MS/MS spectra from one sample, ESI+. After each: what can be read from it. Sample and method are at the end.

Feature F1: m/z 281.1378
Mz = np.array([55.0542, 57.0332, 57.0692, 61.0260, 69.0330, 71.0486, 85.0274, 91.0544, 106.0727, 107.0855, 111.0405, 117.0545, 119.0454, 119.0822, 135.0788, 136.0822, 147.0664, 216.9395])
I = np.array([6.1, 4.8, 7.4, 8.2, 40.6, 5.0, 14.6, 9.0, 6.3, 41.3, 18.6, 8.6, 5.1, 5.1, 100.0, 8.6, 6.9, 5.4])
annotation = ["C4H7+", "C3H5O+", "C4H9+", "", "C4H5O+", "C4H7O+", "C4H5O2+", "C7H7+", "", "C8H11+", "", "C5H9O3+", "", "", "C9H11O+", "", "C6H11O4+", ""]
Composition C15H21O5+; not identified further. tR 14.4 min.
Structure candidates for C15H22O6 [M+H-H2O]+, most likely first: Cc1ccc(C2OC(CO)C(O)C(C(O)CO)O2)cc1C 27%; Cc1ccc(C2OCC(O)C(C(O)C(O)CO)O2)cc1C 9%; Cc1ccc(C2OCC(O)C(C(O)C(O)CO)O2)c(C)c1 7%; none of these 57%

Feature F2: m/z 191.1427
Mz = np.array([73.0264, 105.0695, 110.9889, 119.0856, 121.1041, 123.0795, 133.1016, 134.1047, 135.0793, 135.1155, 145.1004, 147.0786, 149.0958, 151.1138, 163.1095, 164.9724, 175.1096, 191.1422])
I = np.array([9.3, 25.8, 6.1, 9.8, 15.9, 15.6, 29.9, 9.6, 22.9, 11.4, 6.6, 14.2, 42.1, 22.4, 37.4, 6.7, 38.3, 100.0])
annotation = ["", "C8H9+", "", "C9H11+", "", "C8H11O+", "C10H13+", "", "C9H11O+", "C10H15+", "C11H13+", "C10H11O+", "C10H13O+", "", "C11H15O+", "", "C12H15O+", "precursor"]
Composition C13H19O+; not identified further. tR 14.5 min.

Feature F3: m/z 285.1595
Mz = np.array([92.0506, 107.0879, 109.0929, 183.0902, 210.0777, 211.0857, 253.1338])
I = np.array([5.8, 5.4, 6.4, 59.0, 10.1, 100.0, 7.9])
annotation = ["C6H6N+", "", "", "C12H11N2+", "", "C13H11N2O+", "C16H17N2O+"]
Likely formula C17H20N2O2 ([M+H]+, ion C17H21N2O2+). tR 14.6 min.

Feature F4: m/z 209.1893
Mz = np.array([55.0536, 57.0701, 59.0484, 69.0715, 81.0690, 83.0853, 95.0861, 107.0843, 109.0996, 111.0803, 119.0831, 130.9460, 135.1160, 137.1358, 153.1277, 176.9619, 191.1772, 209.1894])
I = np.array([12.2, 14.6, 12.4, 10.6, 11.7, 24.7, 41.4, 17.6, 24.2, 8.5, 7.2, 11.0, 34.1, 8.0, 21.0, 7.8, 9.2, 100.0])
annotation = ["C4H7+", "C4H9+", "C3H7O+", "C5H9+", "C6H9+", "C6H11+", "C7H11+", "C8H11+", "C8H13+", "C7H11O+", "", "", "C10H15+", "", "C10H17O+", "", "C14H23+", "precursor"]
Composition C14H25O+; not identified further. tR 14.7 min.

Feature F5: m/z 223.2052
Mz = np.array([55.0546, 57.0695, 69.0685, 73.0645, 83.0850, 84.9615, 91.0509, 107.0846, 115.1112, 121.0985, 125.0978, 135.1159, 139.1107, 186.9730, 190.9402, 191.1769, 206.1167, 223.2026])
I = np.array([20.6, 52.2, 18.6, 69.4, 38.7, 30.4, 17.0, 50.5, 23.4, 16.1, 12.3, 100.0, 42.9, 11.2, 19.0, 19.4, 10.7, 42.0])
annotation = ["C4H7+", "C4H9+", "C5H9+", "C4H9O+", "C6H11+", "", "", "C8H11+", "C7H15O+", "", "", "C10H15+", "C9H15O+", "", "", "C14H23+", "", "precursor"]
Likely formula C15H26O ([M+H]+, ion C15H27O+). tR 14.7 min.
Structure candidates for C15H26O [M+H]+, most likely first: Cedrol, CC1CCC2C(C)(C)C3CC12CCC3(C)O 21%; 8-(3-methylbutan-2-yloxy)tricyclo[5.2.1.02,6]decane, CC(C)C(C)OC1CC2CC1C1CCCC21 8%; nerolidol, C=CC(C)(O)CCC=C(C)CCC=C(C)C 7%; none of these 64%

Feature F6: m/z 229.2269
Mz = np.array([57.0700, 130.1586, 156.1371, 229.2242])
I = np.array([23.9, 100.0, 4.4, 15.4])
annotation = ["C4H9+", "C8H20N+", "C9H18NO+", "precursor"]
Likely formula C13H28N2O ([M+H]+, ion C13H29N2O+). tR 15.0 min.
Structure candidates for C13H28N2O [M+H]+, most likely first: 1,1,3-tributylurea, CCCCNC(=O)N(CCCC)CCCC 28%; none of these 72%

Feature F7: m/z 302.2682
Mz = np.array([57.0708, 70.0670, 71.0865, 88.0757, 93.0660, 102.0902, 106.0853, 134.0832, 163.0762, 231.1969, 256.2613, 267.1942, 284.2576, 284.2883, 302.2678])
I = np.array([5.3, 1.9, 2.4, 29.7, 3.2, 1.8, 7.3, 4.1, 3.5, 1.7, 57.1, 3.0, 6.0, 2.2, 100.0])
annotation = ["C4H9+", "", "C5H11+", "C4H10NO+", "", "C5H12NO+", "", "", "", "", "C16H34NO+", "", "C17H34NO2+", "", "precursor"]
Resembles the [M+H]+ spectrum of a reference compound (CCCCCCCCCCCCNC(CO)C(=O)O, m/z 274.2377); the precursor differs by +C2H4. Ion C17H36NO3+, neutral C17H35NO3. The scaffold is a hypothesis. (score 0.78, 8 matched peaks). tR 15.0 min.

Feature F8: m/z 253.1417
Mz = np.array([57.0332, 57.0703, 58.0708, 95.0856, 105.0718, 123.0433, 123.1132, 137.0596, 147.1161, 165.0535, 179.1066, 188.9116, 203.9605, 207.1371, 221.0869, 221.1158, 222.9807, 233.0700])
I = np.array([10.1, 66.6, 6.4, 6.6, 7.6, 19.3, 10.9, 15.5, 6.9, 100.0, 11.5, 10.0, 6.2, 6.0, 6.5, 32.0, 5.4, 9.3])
annotation = ["C3H5O+", "C4H9+", "", "C7H11+", "", "C7H7O2+", "", "C8H9O2+", "C11H15+", "C9H9O3+", "C11H15O2+", "", "", "C13H19O2+", "", "C13H17O3+", "", ""]
Likely formula C14H20O4 ([M+H]+, ion C14H21O4+). tR 15.1 min.

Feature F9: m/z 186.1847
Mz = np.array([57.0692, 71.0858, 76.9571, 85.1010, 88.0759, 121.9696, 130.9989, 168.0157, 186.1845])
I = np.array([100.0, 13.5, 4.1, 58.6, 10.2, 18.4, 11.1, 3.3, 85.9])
annotation = ["C4H9+", "C5H11+", "", "C6H13+", "C4H10NO+", "", "", "", "precursor"]
Likely formula C11H23NO ([M+H]+, ion C11H24NO+). tR 15.5 min.
Structure candidates for C11H23NO [M+H]+, most likely first: N-decylformamide, CCCCCCCCCCNC=O 9%; N-decan-2-ylformamide, CCCCCCCCC(C)NC=O 4%; none of these 87%

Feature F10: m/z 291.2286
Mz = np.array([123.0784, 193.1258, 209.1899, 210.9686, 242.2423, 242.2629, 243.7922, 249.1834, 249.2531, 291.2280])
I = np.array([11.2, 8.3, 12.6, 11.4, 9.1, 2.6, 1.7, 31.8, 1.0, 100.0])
annotation = ["", "", "C14H25O+", "", "", "", "", "C14H26NaO2+", "", "precursor"]
Composition C17H32NaO2+; not identified further. This ion alone may not settle the call. tR 15.8 min.

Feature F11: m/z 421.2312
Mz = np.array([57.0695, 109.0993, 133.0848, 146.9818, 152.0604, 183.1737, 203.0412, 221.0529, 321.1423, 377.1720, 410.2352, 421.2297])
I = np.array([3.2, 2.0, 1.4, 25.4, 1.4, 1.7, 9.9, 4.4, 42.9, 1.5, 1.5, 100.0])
annotation = ["C4H9+", "", "", "C2H5NaO4P+", "", "", "", "", "C12H27NaO6P+", "", "", "precursor"]
Likely formula C18H39O7P ([M+Na]+, ion C18H39NaO7P+). Class: Organic phosphoric acids and derivatives. tR 16.1 min.
Structure candidates for C18H39O7P [M+Na]+, most likely first: Tri(butoxyethyl)phosphate, CCCCOCCOP(=O)(OCCOCCCC)OCCOCCCC 17%; none of these 83%

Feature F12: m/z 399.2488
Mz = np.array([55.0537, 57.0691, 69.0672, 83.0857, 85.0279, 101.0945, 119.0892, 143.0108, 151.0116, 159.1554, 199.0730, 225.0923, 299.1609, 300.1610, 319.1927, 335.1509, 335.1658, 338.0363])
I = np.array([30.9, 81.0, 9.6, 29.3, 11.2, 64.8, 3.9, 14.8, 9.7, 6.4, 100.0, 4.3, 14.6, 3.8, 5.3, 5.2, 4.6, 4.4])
annotation = ["C4H7+", "C4H9+ from *CCCC", "", "C6H11+", "C4H5O2+", "C6H13O+ from *CCOCCCC", "", "", "", "", "", "", "C12H28O6P+ from *OP(=O)(OCCOCCCC)OCCOCCCC", "", "", "", "", ""]
Best structure, with high confidence: Tri(butoxyethyl)phosphate, CCCCOCCOP(=O)(OCCOCCCC)OCCOCCCC (C18H39O7P, [M+H]+). tR 16.1 min.
Structure candidates for C18H39O7P [M+H]+, most likely first: Tri(butoxyethyl)phosphate, CCCCOCCOP(=O)(OCCOCCCC)OCCOCCCC 94%; none of these 6%

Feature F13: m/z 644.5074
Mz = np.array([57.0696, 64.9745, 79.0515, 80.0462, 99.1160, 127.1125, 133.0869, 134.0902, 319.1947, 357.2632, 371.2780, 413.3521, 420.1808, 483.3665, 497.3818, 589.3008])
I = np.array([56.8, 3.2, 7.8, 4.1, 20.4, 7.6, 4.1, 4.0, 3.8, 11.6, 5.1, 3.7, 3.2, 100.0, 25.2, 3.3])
annotation = ["C4H9+", "", "", "", "C7H15+", "C8H15O+", "", "", "", "C20H37O5+", "C21H39O5+", "", "", "C28H51O6+", "C29H53O6+", ""]
Likely formula C36H66O8 ([M+NH4]+, ion C36H70NO8+). tR 16.2 min.
Structure candidates for C36H66O8 [M+NH4]+, most likely first: 2,3,4-tris(2-ethylhexanoyloxy)butyl 2-ethylhexanoate, CCCCC(CC)C(=O)OCC(OC(=O)C(CC)CCCC)C(COC(=O)C(CC)CCCC)OC(=O)C(CC)CCCC 19%; CCCCC(CC)C(=O)OCC(COC(=O)C(CC)CCC)(COC(=O)C(CC)CCCC)COC(=O)C(CC)CCCC (in silico) 16%; none of these 65%

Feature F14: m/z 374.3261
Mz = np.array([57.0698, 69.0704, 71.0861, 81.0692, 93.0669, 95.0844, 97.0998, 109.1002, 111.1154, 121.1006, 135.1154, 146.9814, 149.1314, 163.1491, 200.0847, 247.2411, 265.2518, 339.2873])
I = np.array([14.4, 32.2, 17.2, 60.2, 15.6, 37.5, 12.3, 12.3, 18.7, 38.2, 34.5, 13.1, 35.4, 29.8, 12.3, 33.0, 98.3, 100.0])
annotation = ["", "", "C5H11+", "C6H9+", "", "C7H11+", "C7H13+", "C8H13+", "C8H15+", "C9H13+", "C10H15+", "", "C11H17+", "C12H19+", "", "C18H31+", "C18H33O+", "C21H39O3+"]
C21H40O4, [M+NH4]+: MG 18:1 or an isomer (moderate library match). The chain is known only by its carbons and double bonds. tR 16.4 min.

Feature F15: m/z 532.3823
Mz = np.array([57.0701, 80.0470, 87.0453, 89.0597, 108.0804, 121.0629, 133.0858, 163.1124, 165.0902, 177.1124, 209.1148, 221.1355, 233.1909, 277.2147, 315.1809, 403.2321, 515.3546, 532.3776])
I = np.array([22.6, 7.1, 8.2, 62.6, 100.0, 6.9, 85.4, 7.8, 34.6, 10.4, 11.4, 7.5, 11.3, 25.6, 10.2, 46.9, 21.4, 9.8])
annotation = ["C4H9+", "", "C4H7O2+", "", "", "C8H9O+", "", "C11H15O+", "C10H13O2+", "", "C12H17O3+", "", "C16H25O+", "C18H29O2+", "C16H27O6+", "C20H35O8+", "C28H51O8+", "precursor"]
Composition C28H54NO8+; not identified further. Class: Benzene and substituted derivatives. tR 16.6 min.

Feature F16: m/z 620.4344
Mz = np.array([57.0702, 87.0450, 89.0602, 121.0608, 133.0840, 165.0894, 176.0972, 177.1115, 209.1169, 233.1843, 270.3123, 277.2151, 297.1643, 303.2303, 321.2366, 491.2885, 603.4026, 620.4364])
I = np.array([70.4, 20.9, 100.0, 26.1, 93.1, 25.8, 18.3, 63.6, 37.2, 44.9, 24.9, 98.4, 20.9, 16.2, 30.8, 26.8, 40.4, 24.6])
annotation = ["C4H9+", "C4H7O2+", "C4H9O2+", "", "C6H13O3+", "C10H13O2+", "", "C8H17O4+", "C12H17O3+", "", "C18H40N+", "C18H29O2+", "C23H21+", "C20H31O2+", "", "C24H43O10+", "C32H59O10+", "precursor"]
Composition C32H62NO10+; not identified further. tR 16.6 min.

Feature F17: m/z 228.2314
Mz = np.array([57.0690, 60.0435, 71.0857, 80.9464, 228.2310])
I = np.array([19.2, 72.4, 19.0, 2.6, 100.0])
annotation = ["C4H9+", "C2H6NO+", "C5H11+", "", "precursor"]
Likely formula C14H29NO ([M+H]+, ion C14H30NO+). tR 16.8 min.
Structure candidates for C14H29NO [M+H]+, most likely first: N-dodecylacetamide, CCCCCCCCCCCCNC(C)=O 48%; none of these 52%

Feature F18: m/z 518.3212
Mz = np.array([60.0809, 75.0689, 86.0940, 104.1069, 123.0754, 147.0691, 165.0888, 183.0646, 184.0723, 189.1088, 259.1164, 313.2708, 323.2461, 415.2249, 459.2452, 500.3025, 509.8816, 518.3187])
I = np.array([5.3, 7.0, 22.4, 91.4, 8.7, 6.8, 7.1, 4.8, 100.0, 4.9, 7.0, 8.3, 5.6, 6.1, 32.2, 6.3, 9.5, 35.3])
annotation = ["C3H10N+", "", "", "C5H14NO+", "", "", "", "C9H11O4+", "", "", "", "C19H37O3+", "", "", "C21H41NaO7P+", "", "", "precursor"]
Composition C24H50NNaO7P+; not identified further. tR 16.8 min.

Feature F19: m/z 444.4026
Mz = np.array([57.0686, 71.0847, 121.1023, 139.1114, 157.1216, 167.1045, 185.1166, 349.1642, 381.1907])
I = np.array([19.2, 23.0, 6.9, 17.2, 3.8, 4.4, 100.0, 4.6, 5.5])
annotation = ["C4H9+", "C5H11+", "C9H13+", "C9H15O+", "", "C10H15O2+", "C10H17O3+", "", ""]
Likely formula C26H50O4 ([M+NH4]+, ion C26H54NO4+). tR 17.0 min.
Structure candidates for C26H50O4 [M+NH4]+, most likely first: bis (2ethylhexyl) sebacate, CCCCC(CC)COC(=O)CCCCCCCCC(=O)OCC(CC)CCCC 10%; bis(2,2,4-trimethylpentyl) decanedioate, CC(C)CC(C)(C)COC(=O)CCCCCCCCC(=O)OCC(C)(C)CC(C)C 3%; none of these 87%

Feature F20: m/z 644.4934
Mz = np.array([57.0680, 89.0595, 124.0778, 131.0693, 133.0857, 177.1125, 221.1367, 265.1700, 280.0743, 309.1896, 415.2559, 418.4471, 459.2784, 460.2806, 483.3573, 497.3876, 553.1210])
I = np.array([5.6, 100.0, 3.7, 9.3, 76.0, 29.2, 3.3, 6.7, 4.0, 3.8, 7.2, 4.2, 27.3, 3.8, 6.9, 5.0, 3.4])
annotation = ["C4H9+", "C4H9O2+", "", "C6H11O3+", "C6H13O3+", "C8H17O4+", "", "", "", "", "C18H39O10+", "", "C20H43O11+", "", "", "C29H53O6+", ""]
Likely formula C32H66O11 ([M+NH4]+, ion C32H70NO11+). tR 17.3 min.
Structure candidates for C32H66O11 [M+NH4]+, most likely first: CCCCCCCCCCCCOCCOCCOCCOCCOCCOCCOCCOCCOCCOCCO 37%; CC(C)CC(C)CC(CC(C)C)OCCOCCOCCOCCOCCOCCOCCOCCOCCOCCO 6%; CCCCCCCCCCC(C)OCCOCCOCCOCCOCCOCCOCCOCCOCCOCCO (in silico) 4%; none of these 53%

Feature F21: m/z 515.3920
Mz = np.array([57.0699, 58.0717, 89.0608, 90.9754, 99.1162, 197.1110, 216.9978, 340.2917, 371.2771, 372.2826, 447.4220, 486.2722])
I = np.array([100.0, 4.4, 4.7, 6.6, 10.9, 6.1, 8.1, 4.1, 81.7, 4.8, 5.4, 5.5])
annotation = ["C4H9+", "", "", "", "C7H15+", "", "", "", "C21H39O5+", "", "", ""]
Likely formula C29H54O7 ([M+H]+, ion C29H55O7+). Class: Fatty Acyls. tR 17.4 min.
Structure candidates for C29H54O7 [M+H]+, most likely first: CCCCC(CC)C(=O)OCC(CO)(COC(=O)C(CC)CCCC)COC(=O)C(CC)CCCC 30%; CCCC(CCC)C(=O)OCC(CO)(COC(=O)C(CCC)CCC)COC(=O)C(CCC)CCC (in silico) 8%; none of these 62%

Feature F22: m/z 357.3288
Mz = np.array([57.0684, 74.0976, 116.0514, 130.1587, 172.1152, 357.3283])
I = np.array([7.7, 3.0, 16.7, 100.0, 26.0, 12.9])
annotation = ["C4H9+", "", "C5H10NS+", "C8H20N+", "C9H18NS+", "precursor"]
Likely formula C21H44N2S ([M+H]+, ion C21H45N2S+). tR 17.4 min.
Structure candidates for C21H44N2S [M+H]+, most likely first: CCCCCCCCCCCCNC(=S)N(CCCC)CCCC (in silico) 22%; none of these 78%

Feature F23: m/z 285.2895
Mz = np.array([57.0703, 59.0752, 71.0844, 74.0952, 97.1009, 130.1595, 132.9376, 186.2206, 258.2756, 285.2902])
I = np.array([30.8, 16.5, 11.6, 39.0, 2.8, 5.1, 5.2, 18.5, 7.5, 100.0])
annotation = ["C4H9+", "", "C5H11+", "C4H12N+", "C7H13+", "C8H20N+", "", "C12H28N+", "C16H36NO+", "precursor"]
Likely formula C17H36N2O ([M+H]+, ion C17H37N2O+). Class: Organic carbonic acids and derivatives. tR 17.5 min.
Structure candidates for C17H36N2O [M+H]+, most likely first: 1-butyl-3-dodecylurea, CCCCCCCCCCCCNC(=O)NCCCC 19%; none of these 81%

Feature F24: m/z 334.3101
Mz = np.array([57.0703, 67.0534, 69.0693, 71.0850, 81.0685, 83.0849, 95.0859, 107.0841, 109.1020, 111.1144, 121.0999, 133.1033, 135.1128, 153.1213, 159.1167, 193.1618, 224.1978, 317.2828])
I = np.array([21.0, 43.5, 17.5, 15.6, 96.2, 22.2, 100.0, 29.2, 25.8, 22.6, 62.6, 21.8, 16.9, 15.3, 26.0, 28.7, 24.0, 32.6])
annotation = ["C4H9+", "C5H7+", "C5H9+", "C5H11+", "C6H9+", "C6H11+", "C7H11+", "C8H11+", "C8H13+", "", "C9H13+", "", "", "", "C12H15+", "", "C14H26NO+", "C22H37O+"]
Composition C22H40NO+; not identified further. tR 17.5 min.

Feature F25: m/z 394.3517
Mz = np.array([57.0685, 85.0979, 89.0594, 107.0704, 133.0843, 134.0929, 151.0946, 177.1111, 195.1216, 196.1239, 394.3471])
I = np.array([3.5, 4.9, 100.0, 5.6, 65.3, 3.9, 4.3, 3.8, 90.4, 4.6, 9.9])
annotation = ["", "", "", "C4H11O3+", "", "", "C6H15O4+", "", "C8H19O5+", "", "precursor"]
Likely formula C21H44O5 ([M+NH4]+, ion C21H48NO5+). tR 17.6 min.
Structure candidates for C21H44O5 [M+NH4]+, most likely first: 2-[2-[2-(2-tridecoxyethoxy)ethoxy]ethoxy]ethanol, CCCCCCCCCCCCCOCCOCCOCCOCCO 13%; 2-[2-[2-(2-tridecan-7-yloxyethoxy)ethoxy]ethoxy]ethanol, CCCCCCC(CCCCCC)OCCOCCOCCOCCO 6%; CCCCCCCCCCCC(C)OCCOCCOCCOCCO (in silico) 4%; none of these 77%

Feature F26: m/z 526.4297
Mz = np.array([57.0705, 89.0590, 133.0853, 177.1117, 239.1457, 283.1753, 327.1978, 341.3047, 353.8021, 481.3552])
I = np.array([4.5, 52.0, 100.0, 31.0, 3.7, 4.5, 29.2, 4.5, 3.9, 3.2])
annotation = ["C4H9+", "", "", "", "", "C12H27O7+", "C14H31O8+", "", "", ""]
Likely formula C27H56O8 ([M+NH4]+, ion C27H60NO8+). tR 17.7 min.
Structure candidates for C27H56O8 [M+NH4]+, most likely first: CCCCCCCCCCCCCOCCOCCOCCOCCOCCOCCOCCO 19%; CCCCCCCCCCCC(C)OCCOCCOCCOCCOCCOCCOCCO (in silico) 10%; none of these 71%

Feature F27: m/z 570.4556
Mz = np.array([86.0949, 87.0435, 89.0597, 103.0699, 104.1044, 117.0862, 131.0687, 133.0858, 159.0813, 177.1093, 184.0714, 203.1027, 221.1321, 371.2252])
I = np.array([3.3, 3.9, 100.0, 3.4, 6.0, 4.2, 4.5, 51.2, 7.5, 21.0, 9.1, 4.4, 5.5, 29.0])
annotation = ["", "", "C4H9O2+", "", "", "", "C6H11O3+", "C6H13O3+", "C11H11O+", "", "", "", "C17H17+", "C16H35O9+"]
Likely formula C29H60O9 ([M+NH4]+, ion C29H64NO9+). tR 17.7 min.
Structure candidates for C29H60O9 [M+NH4]+, most likely first: CCCCCCCCCCCC(C)OCCOCCOCCOCCOCCOCCOCCOCCO 26%; CCCCCCCCCCCCCOCCOCCOCCOCCOCCOCCOCCOCCO 14%; CCCCCCCCCCC(CC)OCCOCCOCCOCCOCCOCCOCCOCCO (in silico) 4%; CCCCCCC(CCCCCC)OCCOCCOCCOCCOCCOCCOCCOCCO (in silico) 3%; none of these 53%

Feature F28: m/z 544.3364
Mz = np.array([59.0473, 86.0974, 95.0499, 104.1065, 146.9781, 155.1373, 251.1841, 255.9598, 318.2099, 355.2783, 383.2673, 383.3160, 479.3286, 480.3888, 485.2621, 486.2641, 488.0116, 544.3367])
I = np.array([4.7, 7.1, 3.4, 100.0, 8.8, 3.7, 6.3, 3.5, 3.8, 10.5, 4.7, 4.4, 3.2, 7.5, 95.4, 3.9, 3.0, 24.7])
annotation = ["", "C5H12N+", "", "C5H14NO+", "", "", "", "", "", "", "", "", "", "", "C23H43NaO7P+", "", "", "precursor"]
Tentative: LPC 18:1 (C26H52NO7P, [M+Na]+). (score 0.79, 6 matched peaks). tR 17.8 min.

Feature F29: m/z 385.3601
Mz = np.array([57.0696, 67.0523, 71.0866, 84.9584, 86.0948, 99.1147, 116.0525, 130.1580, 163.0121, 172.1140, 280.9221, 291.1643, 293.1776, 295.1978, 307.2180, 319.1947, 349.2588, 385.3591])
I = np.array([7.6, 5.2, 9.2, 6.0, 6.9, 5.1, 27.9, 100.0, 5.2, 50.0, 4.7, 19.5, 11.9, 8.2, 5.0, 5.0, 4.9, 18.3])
annotation = ["C4H9+", "C5H7+", "C5H11+", "", "C5H12N+", "C7H15+", "C5H10NS+", "C8H20N+", "", "C9H18NS+", "", "", "", "", "", "", "", "precursor"]
Likely formula C23H48N2S ([M+H]+, ion C23H49N2S+). Class: Thioureas. tR 17.9 min.
Structure candidates for C23H48N2S [M+H]+, most likely first: CCCCCCCCCCCCCCNC(=S)N(CCCC)CCCC (in silico) 22%; none of these 78%

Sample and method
Source: Mus musculus
Mass spectrometer: 6545 Q-TOF LC/MS
Latitude and longitude as deposited: 40.00 N, 83.02 W
Material: bronchoalveolar lavage fluid
Health: ARDS model
Extract: chloroform-methanol-water (1:3:1)
Treatment: LPS-induced ARDS, no EV
Study: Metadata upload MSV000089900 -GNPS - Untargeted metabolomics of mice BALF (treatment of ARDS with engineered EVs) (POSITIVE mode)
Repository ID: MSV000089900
